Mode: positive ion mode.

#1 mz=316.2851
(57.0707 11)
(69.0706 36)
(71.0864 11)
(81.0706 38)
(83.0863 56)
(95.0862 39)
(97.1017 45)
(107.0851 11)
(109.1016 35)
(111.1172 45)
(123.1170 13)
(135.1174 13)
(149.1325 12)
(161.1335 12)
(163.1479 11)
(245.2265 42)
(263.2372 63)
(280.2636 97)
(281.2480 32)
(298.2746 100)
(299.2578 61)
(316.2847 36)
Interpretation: The ion is C18H38NO3+. RT = 1332 s.
Assigned peaks: 57.0707 C4H9+; 69.0706 C5H9+; 71.0864 C5H11+; 81.0706 C6H9+; 83.0863 C6H11+; 95.0862 C7H11+; 97.1017 C7H13+; 107.0851 C8H11+; 109.1016 C8H13+; 111.1172 C8H15+; 123.1170 C9H15+ (loss of C9H23NO3); 135.1174 C10H15+ (loss of C8H23NO3); 149.1325 C11H17+ (loss of C7H21NO3); 161.1335 C12H17+ (loss of C6H21NO3); 163.1479 C12H19+ (loss of C6H19NO3); 245.2265 C18H29+ (loss of H9NO3); 263.2372 C18H31O+ (loss of 2 H2O + NH3); 280.2636 C18H34NO+ (loss of 2 H2O); 281.2480 C18H33O2+ (loss of H2O + NH3); 298.2746 C18H36NO2+ (loss of H2O); 299.2578 C18H35O3+ (loss of NH3); 316.2847 C18H38NO3+ (precursor)

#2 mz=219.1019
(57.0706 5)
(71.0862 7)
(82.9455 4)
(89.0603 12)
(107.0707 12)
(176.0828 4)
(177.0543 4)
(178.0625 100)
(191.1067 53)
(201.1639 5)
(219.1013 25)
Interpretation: The ion is C13H15O3+. RT = 1349 s.
Assigned peaks: 57.0706 C4H9+ (loss of C9H6O3); 71.0862 C5H11+ (loss of C8H4O3); 177.0543 C10H9O3+ (loss of C3H6); 178.0625 C10H10O3+•; 191.1067 C12H15O2+ (loss of CO); 219.1013 C13H15O3+ (precursor)

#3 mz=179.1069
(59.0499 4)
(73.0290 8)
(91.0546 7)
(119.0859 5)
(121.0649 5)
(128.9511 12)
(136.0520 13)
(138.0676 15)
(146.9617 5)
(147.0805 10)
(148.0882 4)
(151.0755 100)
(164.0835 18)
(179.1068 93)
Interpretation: The ion is C11H15O2+. Likely class: Benzene and substituted derivatives. RT = 1360 s.
Structure candidates, most likely first: Methyl isoeugenol, CC=Cc1ccc(OC)c(OC)c1 as [M+H]+: 15%; 1-(3,4-dimethoxyphenyl)propan-2-ol, COc1ccc(CC(C)O)cc1OC as [M+H-H2O]+: 12%; other: 73%
Assigned peaks: 59.0499 C3H7O+ (loss of C8H8O); 73.0290 C3H5O2+ (loss of C8H10); 91.0546 C7H7+ (loss of C4H8O2); 119.0859 C9H11+ (loss of C2H4O2); 121.0649 C8H9O+ (loss of C3H6O); 136.0520 C8H8O2+•; 138.0676 C8H10O2+•; 147.0805 C10H11O+ (loss of CH4O); 151.0755 C9H11O2+ (loss of C2H4); 164.0835 C10H12O2+•; 179.1068 C11H15O2+ (precursor)

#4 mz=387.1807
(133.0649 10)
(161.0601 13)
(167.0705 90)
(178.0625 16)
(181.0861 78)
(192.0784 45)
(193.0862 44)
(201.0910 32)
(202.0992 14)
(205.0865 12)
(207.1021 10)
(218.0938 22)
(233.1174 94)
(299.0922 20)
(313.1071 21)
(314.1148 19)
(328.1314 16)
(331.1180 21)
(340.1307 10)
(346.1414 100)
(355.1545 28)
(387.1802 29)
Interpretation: The ion is C22H27O6+. RT = 1367 s.
Assigned peaks: 133.0649 C9H9O+; 161.0601 C10H9O2+; 167.0705 C9H11O3+; 178.0625 C10H10O3+•; 181.0861 C10H13O3+; 192.0784 C11H12O3+•; 193.0862 C11H13O3+ (loss of C11H14O3); 201.0910 C13H13O2+ (loss of C9H14O4); 202.0992 C13H14O2+•; 205.0865 C12H13O3+ (loss of C10H14O3); 207.1021 C12H15O3+ (loss of C10H12O3); 218.0938 C13H14O3+•; 233.1174 C14H17O3+ (loss of C8H10O3); 299.0922 C17H15O5+ (loss of C5H12O); 313.1071 C18H17O5+ (loss of C4H10O); 314.1148 C18H18O5+•; 328.1314 C19H20O5+•; 331.1180 C18H19O6+ (loss of C4H8); 340.1307 C20H20O5+•; 346.1414 C19H22O6+•; 355.1545 C21H23O5+ (loss of CH4O); 387.1802 C22H27O6+ (precursor)

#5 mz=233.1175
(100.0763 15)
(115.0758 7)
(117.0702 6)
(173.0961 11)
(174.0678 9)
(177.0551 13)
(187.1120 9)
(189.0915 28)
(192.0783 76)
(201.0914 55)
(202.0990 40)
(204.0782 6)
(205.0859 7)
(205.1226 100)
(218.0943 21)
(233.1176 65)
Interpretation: The ion is C14H17O3+. RT = 1367 s.
Assigned peaks: 115.0758 C6H11O2+ (loss of C8H6O); 117.0702 C9H9+ (loss of C5H8O3); 173.0961 C12H13O+ (loss of C2H4O2); 177.0551 C10H9O3+ (loss of C4H8); 187.1120 C13H15O+ (loss of CH2O2); 189.0915 C12H13O2+ (loss of C2H4O); 192.0783 C11H12O3+•; 201.0914 C13H13O2+ (loss of CH4O); 202.0990 C13H14O2+•; 205.0859 C12H13O3+ (loss of C2H4); 205.1226 C13H17O2+ (loss of CO); 218.0943 C13H14O3+•; 233.1176 C14H17O3+ (precursor)

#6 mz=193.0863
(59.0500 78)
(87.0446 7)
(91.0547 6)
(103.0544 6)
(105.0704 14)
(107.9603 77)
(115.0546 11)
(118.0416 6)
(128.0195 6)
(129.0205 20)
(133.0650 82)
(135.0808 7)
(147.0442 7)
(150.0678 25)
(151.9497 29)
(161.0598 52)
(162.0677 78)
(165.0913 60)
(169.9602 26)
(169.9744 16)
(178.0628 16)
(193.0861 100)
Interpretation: The ion is C11H13O3+. RT = 1368 s.
Assigned peaks: 59.0500 C3H7O+ (loss of C8H6O2); 87.0446 C4H7O2+ (loss of C7H6O); 91.0547 C7H7+ (loss of C4H6O3); 103.0544 C8H7+ (loss of C3H6O3); 105.0704 C8H9+ (loss of C3H4O3); 115.0546 C9H7+ (loss of C2H6O3); 133.0650 C9H9O+ (loss of C2H4O2); 135.0808 C9H11O+ (loss of C2H2O2); 147.0442 C9H7O2+ (loss of C2H6O); 150.0678 C9H10O2+•; 161.0598 C10H9O2+ (loss of CH4O); 162.0677 C10H10O2+•; 165.0913 C10H13O2+ (loss of CO); 178.0628 C10H10O3+•; 193.0861 C11H13O3+ (precursor)

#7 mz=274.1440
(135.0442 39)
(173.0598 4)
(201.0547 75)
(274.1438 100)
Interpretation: Piperlonguminine, C16H19NO3, [M+H]+, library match (level 2). SMILES CC(C)CNC(=O)C=CC=Cc1ccc2c(c1)OCO2. Belongs to Organoheterocyclic compounds > Benzodioxoles. RT = 1369 s.
Assigned peaks: 135.0442 C8H7O2+ (loss of C8H13NO); 173.0598 C11H9O2+ (*C=CC=Cc1ccc2c(c1)OCO2); 201.0547 C12H9O3+ (*C(=O)C=CC=Cc1ccc2c(c1)OCO2); 274.1438 C16H20NO3+ (precursor)

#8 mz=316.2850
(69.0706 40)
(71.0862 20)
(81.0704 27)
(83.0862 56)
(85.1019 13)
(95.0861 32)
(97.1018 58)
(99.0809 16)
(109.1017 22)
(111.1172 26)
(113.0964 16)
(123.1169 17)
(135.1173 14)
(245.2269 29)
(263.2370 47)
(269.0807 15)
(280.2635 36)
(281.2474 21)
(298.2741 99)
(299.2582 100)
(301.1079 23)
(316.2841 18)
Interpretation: The ion is C18H38NO3+. RT = 1372 s.
Assigned peaks: 69.0706 C5H9+; 71.0862 C5H11+; 81.0704 C6H9+; 83.0862 C6H11+; 85.1019 C6H13+; 95.0861 C7H11+; 97.1018 C7H13+; 99.0809 C6H11O+; 109.1017 C8H13+; 111.1172 C8H15+; 113.0964 C7H13O+; 123.1169 C9H15+ (loss of C9H23NO3); 135.1173 C10H15+ (loss of C8H23NO3); 245.2269 C18H29+ (loss of H9NO3); 263.2370 C18H31O+ (loss of 2 H2O + NH3); 280.2635 C18H34NO+ (loss of 2 H2O); 281.2474 C18H33O2+ (loss of H2O + NH3); 298.2741 C18H36NO2+ (loss of H2O); 299.2582 C18H35O3+ (loss of NH3); 316.2841 C18H38NO3+ (precursor)

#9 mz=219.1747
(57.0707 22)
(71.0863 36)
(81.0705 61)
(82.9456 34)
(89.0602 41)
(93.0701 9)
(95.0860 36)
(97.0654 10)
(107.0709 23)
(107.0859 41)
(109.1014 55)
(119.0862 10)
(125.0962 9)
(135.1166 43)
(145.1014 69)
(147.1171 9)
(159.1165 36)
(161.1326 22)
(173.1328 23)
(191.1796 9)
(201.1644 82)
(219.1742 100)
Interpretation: The ion is C15H23O+. RT = 1375 s.
Assigned peaks: 57.0707 C4H9+ (loss of C11H14O); 71.0863 C5H11+ (loss of C10H12O); 81.0705 C6H9+ (loss of C9H14O); 93.0701 C7H9+ (loss of C8H14O); 95.0860 C7H11+ (loss of C8H12O); 97.0654 C6H9O+ (loss of C9H14); 107.0859 C8H11+ (loss of C7H12O); 109.1014 C8H13+ (loss of C7H10O); 119.0862 C9H11+ (loss of C6H12O); 125.0962 C8H13O+ (loss of C7H10); 135.1166 C10H15+ (loss of C5H8O); 145.1014 C11H13+ (loss of C4H10O); 147.1171 C11H15+ (loss of C4H8O); 159.1165 C12H15+ (loss of C3H8O); 161.1326 C12H17+ (loss of C3H6O); 173.1328 C13H17+ (loss of C2H6O); 191.1796 C14H23+ (loss of CO); 201.1644 C15H21+ (loss of H2O); 219.1742 C15H23O+ (precursor)

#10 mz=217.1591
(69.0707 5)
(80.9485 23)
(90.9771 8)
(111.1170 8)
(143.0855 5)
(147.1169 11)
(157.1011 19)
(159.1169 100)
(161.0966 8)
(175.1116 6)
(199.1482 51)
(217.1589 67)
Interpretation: The ion is C15H21O+. RT = 1377 s.
Assigned peaks: 69.0707 C5H9+ (loss of C10H12O); 111.1170 C8H15+ (loss of C7H6O); 143.0855 C11H11+ (loss of C4H10O); 147.1169 C11H15+ (loss of C4H6O); 157.1011 C12H13+ (loss of C3H8O); 159.1169 C12H15+ (loss of C3H6O); 161.0966 C11H13O+ (loss of C4H8); 175.1116 C12H15O+ (loss of C3H6); 199.1482 C15H19+ (loss of H2O); 217.1589 C15H21O+ (precursor)

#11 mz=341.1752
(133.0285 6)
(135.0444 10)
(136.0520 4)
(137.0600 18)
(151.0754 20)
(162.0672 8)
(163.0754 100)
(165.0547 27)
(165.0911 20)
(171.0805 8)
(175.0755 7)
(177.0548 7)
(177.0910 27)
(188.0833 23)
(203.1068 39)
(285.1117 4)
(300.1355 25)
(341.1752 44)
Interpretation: The ion is C21H25O4+. RT = 1378 s.
Assigned peaks: 133.0285 C8H5O2+; 135.0444 C8H7O2+; 137.0600 C8H9O2+; 151.0754 C9H11O2+ (loss of C12H14O2); 163.0754 C10H11O2+ (loss of C11H14O2); 165.0547 C9H9O3+ (loss of C12H16O); 165.0911 C10H13O2+ (loss of C11H12O2); 171.0805 C12H11O+ (loss of C9H14O3); 175.0755 C11H11O2+ (loss of C10H14O2); 177.0548 C10H9O3+ (loss of C11H16O); 177.0910 C11H13O2+ (loss of C10H12O2); 188.0833 C12H12O2+•; 203.1068 C13H15O2+ (loss of C8H10O2); 300.1355 C18H20O4+•; 341.1752 C21H25O4+ (precursor)

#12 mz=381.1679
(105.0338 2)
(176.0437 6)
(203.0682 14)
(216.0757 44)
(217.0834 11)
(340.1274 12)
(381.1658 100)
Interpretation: Likely formula C21H26O5 ([M+Na]+, ion C21H26NaO5+). RT = 1380 s.
Structure candidates for C21H26O5 [M+Na]+, most likely first: C=CCc1cc(OC)c(OC(C)Cc2ccc(O)c(OC)c2)c(OC)c1: 40%; C=CCc1cc(OC)c(OC(C)C(O)c2cccc(OC)c2)c(OC)c1 (in silico): 5%; other: 55%
Assigned peaks: 105.0338 C7H5O+; 203.0682 C10H12NaO3+ (loss of C11H14O2); 216.0757 C11H13NaO3+•; 217.0834 C11H14NaO3+ (loss of C10H12O2); 381.1658 C21H26NaO5+ (precursor)

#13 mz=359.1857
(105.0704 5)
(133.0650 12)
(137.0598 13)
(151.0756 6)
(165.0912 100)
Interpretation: The ion is C21H27O5+. Likely class: Phenols. RT = 1380 s.
Assigned peaks: 105.0704 C8H9+; 133.0650 C9H9O+; 137.0598 C8H9O2+; 151.0756 C9H11O2+; 165.0912 C10H13O2+ (loss of C11H14O3)

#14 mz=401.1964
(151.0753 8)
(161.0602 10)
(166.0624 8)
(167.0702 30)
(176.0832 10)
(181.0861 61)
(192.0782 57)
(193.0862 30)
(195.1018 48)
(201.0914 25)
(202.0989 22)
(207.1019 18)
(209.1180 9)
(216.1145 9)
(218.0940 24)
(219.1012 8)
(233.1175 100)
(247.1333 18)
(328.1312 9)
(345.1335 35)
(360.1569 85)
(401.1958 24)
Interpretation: The ion is C23H29O6+. RT = 1389 s.
Assigned peaks: 151.0753 C9H11O2+; 161.0602 C10H9O2+; 167.0702 C9H11O3+; 176.0832 C11H12O2+•; 181.0861 C10H13O3+; 192.0782 C11H12O3+•; 193.0862 C11H13O3+; 195.1018 C11H15O3+; 201.0914 C13H13O2+; 202.0989 C13H14O2+•; 207.1019 C12H15O3+ (loss of C11H14O3); 209.1180 C12H17O3+ (loss of C11H12O3); 218.0940 C13H14O3+•; 219.1012 C13H15O3+ (loss of C10H14O3); 233.1175 C14H17O3+ (loss of C9H12O3); 247.1333 C15H19O3+ (loss of C8H10O3); 345.1335 C19H21O6+ (loss of C4H8); 360.1569 C20H24O6+•; 401.1958 C23H29O6+ (precursor)

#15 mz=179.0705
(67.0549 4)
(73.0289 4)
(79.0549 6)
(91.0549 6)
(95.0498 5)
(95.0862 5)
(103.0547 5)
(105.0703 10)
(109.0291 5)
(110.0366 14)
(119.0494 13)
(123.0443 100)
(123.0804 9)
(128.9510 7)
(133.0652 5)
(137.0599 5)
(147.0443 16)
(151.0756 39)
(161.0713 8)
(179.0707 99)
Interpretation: The ion is C10H11O3+. May be an in-source fragment. RT = 1391 s.
Assigned peaks: 67.0549 C5H7+ (loss of C5H4O3); 73.0289 C3H5O2+ (loss of C7H6O); 79.0549 C6H7+ (loss of C4H4O3); 91.0549 C7H7+ (loss of C3H4O3); 95.0498 C6H7O+ (loss of C4H4O2); 95.0862 C7H11+ (loss of C3O3); 103.0547 C8H7+ (loss of C2H4O3); 105.0703 C8H9+ (loss of C2H2O3); 109.0291 C6H5O2+ (loss of C4H6O); 110.0366 C6H6O2+•; 119.0494 C8H7O+ (loss of C2H4O2); 123.0443 C7H7O2+ (loss of C3H4O); 123.0804 C8H11O+ (loss of C2O2); 133.0652 C9H9O+ (loss of CH2O2); 137.0599 C8H9O2+ (loss of C2H2O); 147.0443 C9H7O2+ (loss of CH4O); 151.0756 C9H11O2+ (loss of CO); 179.0707 C10H11O3+ (precursor)

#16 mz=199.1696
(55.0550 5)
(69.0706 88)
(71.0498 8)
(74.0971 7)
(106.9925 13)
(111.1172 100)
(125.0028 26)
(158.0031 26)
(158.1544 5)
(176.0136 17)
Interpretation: The ion is C12H23O2+. RT = 1394 s.
Structure candidates for C12H24O3 [M+H-H2O]+, most likely first: CC(C)C(=O)OCC(C)(C)C(O)C(C)C: 14%; other: 86%
Assigned peaks: 55.0550 C4H7+ (loss of C8H16O2); 69.0706 C5H9+ (loss of C7H14O2); 71.0498 C4H7O+ (loss of C8H16O); 111.1172 C8H15+ (loss of C4H8O2)

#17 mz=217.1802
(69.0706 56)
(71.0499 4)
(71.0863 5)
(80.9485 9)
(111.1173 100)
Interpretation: Likely formula C12H24O3 ([M+H]+, ion C12H25O3+). RT = 1396 s.
Structure candidates for C12H24O3 [M+H]+, most likely first: CC(C)C(=O)OCC(C)(C)C(O)C(C)C: 15%; 3-hydroxy-2,4,4-trimethylpentyl 2-methylpropanoate, CC(C)C(=O)OCC(C)C(O)C(C)(C)C: 4%; other: 81%
Assigned peaks: 69.0706 C5H9+ (loss of C7H16O3); 71.0499 C4H7O+ (loss of C8H18O2); 71.0863 C5H11+ (loss of C7H14O3); 111.1173 C8H15+ (loss of C4H10O3)

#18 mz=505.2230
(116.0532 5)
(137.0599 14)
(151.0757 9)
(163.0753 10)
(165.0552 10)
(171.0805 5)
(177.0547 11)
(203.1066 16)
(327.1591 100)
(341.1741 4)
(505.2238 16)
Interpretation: The ion is C30H33O7+. RT = 1401 s.
Assigned peaks: 137.0599 C8H9O2+; 151.0757 C9H11O2+; 163.0753 C10H11O2+; 165.0552 C9H9O3+; 171.0805 C12H11O+; 177.0547 C10H9O3+; 203.1066 C13H15O2+; 327.1591 C20H23O4+ (loss of C10H10O3); 505.2238 C30H33O7+ (precursor)

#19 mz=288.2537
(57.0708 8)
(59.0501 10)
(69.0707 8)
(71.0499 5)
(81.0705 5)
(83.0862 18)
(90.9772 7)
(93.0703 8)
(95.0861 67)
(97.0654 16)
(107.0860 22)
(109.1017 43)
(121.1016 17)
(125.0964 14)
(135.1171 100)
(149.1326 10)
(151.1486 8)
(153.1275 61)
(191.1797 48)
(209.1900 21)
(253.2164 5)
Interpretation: Likely formula C16H30O3 ([M+NH4]+, ion C16H34NO3+). RT = 1408 s.
Structure candidates for C16H30O3 [M+NH4]+, most likely first: 7-(2-hydroxyethoxy)-2,4,7,9-tetramethyldec-5-yn-4-ol, CC(C)CC(C)(O)C#CC(C)(CC(C)C)OCCO: 18%; other: 82%
Assigned peaks: 57.0708 C4H9+; 59.0501 C3H7O+; 69.0707 C5H9+; 71.0499 C4H7O+; 81.0705 C6H9+; 83.0862 C6H11+; 93.0703 C7H9+ (loss of C9H25NO3); 95.0861 C7H11+ (loss of C9H23NO3); 97.0654 C6H9O+ (loss of C10H25NO2); 107.0860 C8H11+ (loss of C8H23NO3); 109.1017 C8H13+ (loss of C8H21NO3); 121.1016 C9H13+ (loss of C7H21NO3); 125.0964 C8H13O+ (loss of C8H21NO2); 135.1171 C10H15+ (loss of C6H19NO3); 149.1326 C11H17+ (loss of C5H17NO3); 151.1486 C11H19+ (loss of C5H15NO3); 153.1275 C10H17O+ (loss of C6H17NO2); 191.1797 C14H23+ (loss of C2H11NO3); 209.1900 C14H25O+ (loss of C2H9NO2); 253.2164 C16H29O2+ (loss of H2O + NH3)

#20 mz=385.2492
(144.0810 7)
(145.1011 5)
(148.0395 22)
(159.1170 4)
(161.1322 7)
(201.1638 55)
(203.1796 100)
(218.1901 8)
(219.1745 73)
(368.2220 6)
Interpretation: Ion formula probably C23H33N2O3+. RT = 1409 s.
Assigned peaks: 144.0810 C10H10N+; 145.1011 C11H13+; 148.0395 C8H6NO2+; 159.1170 C12H15+; 161.1322 C12H17+; 201.1638 C15H21+ (loss of C8H12N2O3); 203.1796 C15H23+ (loss of C8H10N2O3); 218.1901 C15H24N+ (loss of C8H9NO3); 219.1745 C15H23O+ (loss of C8H10N2O2); 368.2220 C23H30NO3+ (loss of NH3)

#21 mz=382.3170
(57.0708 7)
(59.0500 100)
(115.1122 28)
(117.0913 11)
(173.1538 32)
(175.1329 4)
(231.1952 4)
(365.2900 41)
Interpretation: Likely formula C19H40O6 ([M+NH4]+, ion C19H44NO6+). Likely class: Organooxygen compounds. RT = 1414 s.
Structure candidates for C19H40O6 [M+NH4]+, most likely first: 5,8,11,14-tetramethyl-4,7,10,13,16-pentaoxaicosan-2-ol, CCCCOCC(C)OCC(C)OCC(C)OCC(C)OCC(C)O: 21%; CCCCOC(C)COC(C)COC(C)COC(C)COC(C)CO: 10%; CC(C)COC(C)COC(C)COC(C)COC(C)COC(C)CO: 6%; other: 63%
Assigned peaks: 57.0708 C4H9+; 59.0500 C3H7O+; 115.1122 C7H15O+; 117.0913 C6H13O2+; 173.1538 C10H21O2+; 175.1329 C9H19O3+; 365.2900 C19H41O6+ (loss of NH3)

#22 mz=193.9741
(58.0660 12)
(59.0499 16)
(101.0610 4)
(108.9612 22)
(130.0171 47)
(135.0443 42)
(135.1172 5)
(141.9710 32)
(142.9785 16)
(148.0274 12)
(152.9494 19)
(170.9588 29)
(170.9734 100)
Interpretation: No annotation. RT = 1423 s

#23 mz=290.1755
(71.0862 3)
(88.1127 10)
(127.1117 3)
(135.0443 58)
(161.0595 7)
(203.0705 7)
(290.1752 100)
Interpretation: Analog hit: N-Isobutyl-5-(1,3-benzodioxol-5-yl)-4-pentenamide | CC(C)CNC(=O)CCC=Cc1ccc2c(c1)OCO2 | [M+H]+ | delta +14.0157 | +CH2. So [M+H]+ of C17H23NO3. Probably one more CH2 (methylated form or homolog); the site is not known. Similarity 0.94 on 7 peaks. RT = 1429 s.
Assigned peaks: 71.0862 C5H11+; 88.1127 C5H14N+; 135.0443 C8H7O2+ (loss of C9H17NO); 161.0595 C10H9O2+ (loss of C7H15NO); 203.0705 C12H11O3+ (loss of C5H13N); 290.1752 C17H24NO3+ (precursor)

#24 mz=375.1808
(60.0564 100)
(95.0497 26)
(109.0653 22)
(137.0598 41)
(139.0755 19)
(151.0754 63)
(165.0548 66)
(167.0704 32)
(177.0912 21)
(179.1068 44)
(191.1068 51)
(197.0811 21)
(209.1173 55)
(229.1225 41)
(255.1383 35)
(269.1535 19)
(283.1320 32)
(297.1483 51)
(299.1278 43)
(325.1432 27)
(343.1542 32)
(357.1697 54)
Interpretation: The ion is C21H27O6+. RT = 1431 s.
Assigned peaks: 95.0497 C6H7O+; 109.0653 C7H9O+; 137.0598 C8H9O2+; 139.0755 C8H11O2+; 151.0754 C9H11O2+; 165.0548 C9H9O3+; 167.0704 C9H11O3+; 177.0912 C11H13O2+ (loss of C10H14O4); 179.1068 C11H15O2+ (loss of C10H12O4); 191.1068 C12H15O2+ (loss of C9H12O4); 197.0811 C10H13O4+ (loss of C11H14O2); 209.1173 C12H17O3+ (loss of C9H10O3); 229.1225 C15H17O2+ (loss of C6H10O4); 255.1383 C17H19O2+ (loss of C4H8O4); 269.1535 C18H21O2+ (loss of C3H6O4); 297.1483 C19H21O3+ (loss of C2H6O3); 299.1278 C18H19O4+ (loss of C3H8O2); 325.1432 C20H21O4+ (loss of CH6O2); 343.1542 C20H23O5+ (loss of CH4O); 357.1697 C21H25O5+ (loss of H2O)

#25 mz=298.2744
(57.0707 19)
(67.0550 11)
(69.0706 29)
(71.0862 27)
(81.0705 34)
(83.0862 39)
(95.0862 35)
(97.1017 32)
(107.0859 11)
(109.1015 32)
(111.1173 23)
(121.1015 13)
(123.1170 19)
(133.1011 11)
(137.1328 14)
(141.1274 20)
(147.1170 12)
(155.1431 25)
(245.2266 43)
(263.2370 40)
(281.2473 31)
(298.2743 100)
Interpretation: The ion is C18H36NO2+. RT = 1431 s.
Assigned peaks: 57.0707 C4H9+; 67.0550 C5H7+; 69.0706 C5H9+; 71.0862 C5H11+; 81.0705 C6H9+; 83.0862 C6H11+; 95.0862 C7H11+; 97.1017 C7H13+; 107.0859 C8H11+ (loss of C10H25NO2); 109.1015 C8H13+ (loss of C10H23NO2); 111.1173 C8H15+ (loss of C10H21NO2); 121.1015 C9H13+ (loss of C9H23NO2); 123.1170 C9H15+ (loss of C9H21NO2); 133.1011 C10H13+ (loss of C8H23NO2); 137.1328 C10H17+ (loss of C8H19NO2); 141.1274 C9H17O+ (loss of C9H19NO); 147.1170 C11H15+ (loss of C7H21NO2); 155.1431 C10H19O+ (loss of C8H17NO); 245.2266 C18H29+ (loss of 2 H2O + NH3); 263.2370 C18H31O+ (loss of H2O + NH3); 281.2473 C18H33O2+ (loss of NH3); 298.2743 C18H36NO2+ (precursor)

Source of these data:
Organism or sample type: Piper nigrum
MS platform: Q Exactive
Study design: Leaf and stem tissues of five Piper species were profiled by untargeted mass spectrometry to chemotype them. Two cultivars of Piper methysticum are included. The design compares plant organs and species.
Material: leaf
Study: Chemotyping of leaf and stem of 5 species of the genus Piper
